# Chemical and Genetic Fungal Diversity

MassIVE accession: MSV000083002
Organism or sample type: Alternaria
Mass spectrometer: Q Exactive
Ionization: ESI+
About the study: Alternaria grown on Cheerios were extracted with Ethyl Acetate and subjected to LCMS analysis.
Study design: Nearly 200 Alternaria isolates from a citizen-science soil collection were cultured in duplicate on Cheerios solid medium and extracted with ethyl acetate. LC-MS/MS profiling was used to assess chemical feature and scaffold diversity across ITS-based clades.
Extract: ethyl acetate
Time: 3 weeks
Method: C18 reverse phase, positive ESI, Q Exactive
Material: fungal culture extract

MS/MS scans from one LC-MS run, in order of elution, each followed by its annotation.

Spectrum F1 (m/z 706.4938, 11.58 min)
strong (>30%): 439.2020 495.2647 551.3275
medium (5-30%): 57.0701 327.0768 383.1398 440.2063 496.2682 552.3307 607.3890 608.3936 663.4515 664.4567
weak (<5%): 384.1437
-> No confident match or formula.

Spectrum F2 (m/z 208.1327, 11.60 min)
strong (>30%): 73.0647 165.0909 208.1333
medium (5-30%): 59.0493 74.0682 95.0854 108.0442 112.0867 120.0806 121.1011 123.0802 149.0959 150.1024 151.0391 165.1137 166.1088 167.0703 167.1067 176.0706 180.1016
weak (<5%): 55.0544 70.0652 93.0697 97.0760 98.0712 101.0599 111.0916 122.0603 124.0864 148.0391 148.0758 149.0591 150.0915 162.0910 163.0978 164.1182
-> The ion is C12H18NO2+.
Annotated peaks: 55.0544 C4H7+ | 59.0493 C3H7O+ | 70.0652 C4H8N+ | 73.0647 C4H9O+ | 95.0854 C7H11+ | 108.0442 C6H6NO+ | 120.0806 C8H10N+ (C4H8O2 lost) | 121.1011 C9H13+ (C3H5NO2 lost) | 123.0802 C8H11O+ (C4H7NO lost) | 149.0959 C10H13O+ (C2H5NO lost) | 162.0910 C10H12NO+ (C2H6O lost) | 165.0909 C10H13O2+ (C2H5N lost) | 167.1067 C10H15O2+ (C2H3N lost) | 180.1016 C10H14NO2+ (C2H4 lost) | 208.1333 C12H18NO2+ (precursor)

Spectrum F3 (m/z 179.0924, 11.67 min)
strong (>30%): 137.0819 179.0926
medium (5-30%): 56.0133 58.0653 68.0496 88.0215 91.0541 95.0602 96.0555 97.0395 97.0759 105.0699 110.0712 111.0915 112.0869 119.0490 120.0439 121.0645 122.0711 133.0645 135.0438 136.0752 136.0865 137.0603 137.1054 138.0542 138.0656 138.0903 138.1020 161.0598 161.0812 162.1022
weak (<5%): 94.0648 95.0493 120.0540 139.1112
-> The ion is C8H11N4O+.
Annotated peaks: 56.0133 C2H2NO+ | 58.0653 C3H8N+ | 68.0496 C4H6N+ | 94.0648 C6H8N+ (C2H3N3O lost) | 95.0493 C6H7O+ (C2H4N4 lost) | 95.0602 C5H7N2+ (C3H4N2O lost) | 96.0555 C4H6N3+ (C4H5NO lost) | 97.0395 C4H5N2O+ (C4H6N2 lost) | 97.0759 C5H9N2+ (C3H2N2O lost) | 110.0712 C5H8N3+ (C3H3NO lost) | 111.0915 C6H11N2+ (C2N2O lost) | 112.0869 C5H10N3+ (C3HNO lost) | 120.0439 C7H6NO+ (CH5N3 lost) | 122.0711 C6H8N3+ (C2H3NO lost) | 136.0865 C7H10N3+ (HNCO lost) | 137.0819 C6H9N4+ (C2H2O lost) | 138.0656 C6H8N3O+ (C2H3N lost) | 161.0812 C8H9N4+ (H2O lost) | 179.0926 C8H11N4O+ (precursor)
Possible structures for C8H10N4O [M+H]+ (probability): 5-methyl-3-[(5-methylpyrazol-1-yl)methyl]-1,2,4-oxadiazole, Cc1nc(Cn2nccc2C)no1: 15% | 5-methyl-3-[(3-methylpyrazol-1-yl)methyl]-1,2,4-oxadiazole, Cc1ccn(Cc2noc(C)n2)n1: 5% | other: 80%

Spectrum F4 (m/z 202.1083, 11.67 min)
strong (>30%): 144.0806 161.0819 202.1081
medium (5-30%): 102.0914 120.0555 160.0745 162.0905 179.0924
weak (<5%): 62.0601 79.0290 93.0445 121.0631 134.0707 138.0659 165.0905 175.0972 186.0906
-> The ion is C10H12N5+.
Annotated peaks: 79.0290 C4H3N2+ | 120.0555 C6H6N3+ (C4H6N2 lost) | 161.0819 C8H9N4+ (C2H3N lost) | 175.0972 C9H11N4+ (HCN lost) | 202.1081 C10H12N5+ (precursor)

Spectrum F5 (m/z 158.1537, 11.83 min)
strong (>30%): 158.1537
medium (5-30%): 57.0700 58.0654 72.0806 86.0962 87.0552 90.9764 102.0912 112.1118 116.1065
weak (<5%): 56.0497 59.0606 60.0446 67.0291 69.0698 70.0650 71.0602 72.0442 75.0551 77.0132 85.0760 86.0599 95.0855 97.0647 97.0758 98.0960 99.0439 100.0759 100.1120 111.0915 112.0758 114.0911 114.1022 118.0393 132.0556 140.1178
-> Likely formula C9H19NO ([M+H]+, ion C9H20NO+).
Annotated peaks: 56.0497 C3H6N+ | 57.0700 C4H9+ | 58.0654 C3H8N+ | 60.0446 C2H6NO+ (C7H14 lost) | 69.0698 C5H9+ (C4H11NO lost) | 70.0650 C4H8N+ (C5H12O lost) | 72.0442 C3H6NO+ (C6H14 lost) | 72.0806 C4H10N+ (C5H10O lost) | 86.0599 C4H8NO+ (C5H12 lost) | 86.0962 C5H12N+ (C4H8O lost) | 95.0855 C7H11+ (C2H9NO lost) | 98.0960 C6H12N+ (C3H8O lost) | 100.0759 C5H10NO+ (C4H10 lost) | 100.1120 C6H14N+ (C3H6O lost) | 102.0912 C5H12NO+ (C4H8 lost) | 112.1118 C7H14N+ (C2H6O lost) | 114.0911 C6H12NO+ (C3H8 lost) | 116.1065 C6H14NO+ (C3H6 lost) | 158.1537 C9H20NO+ (precursor)
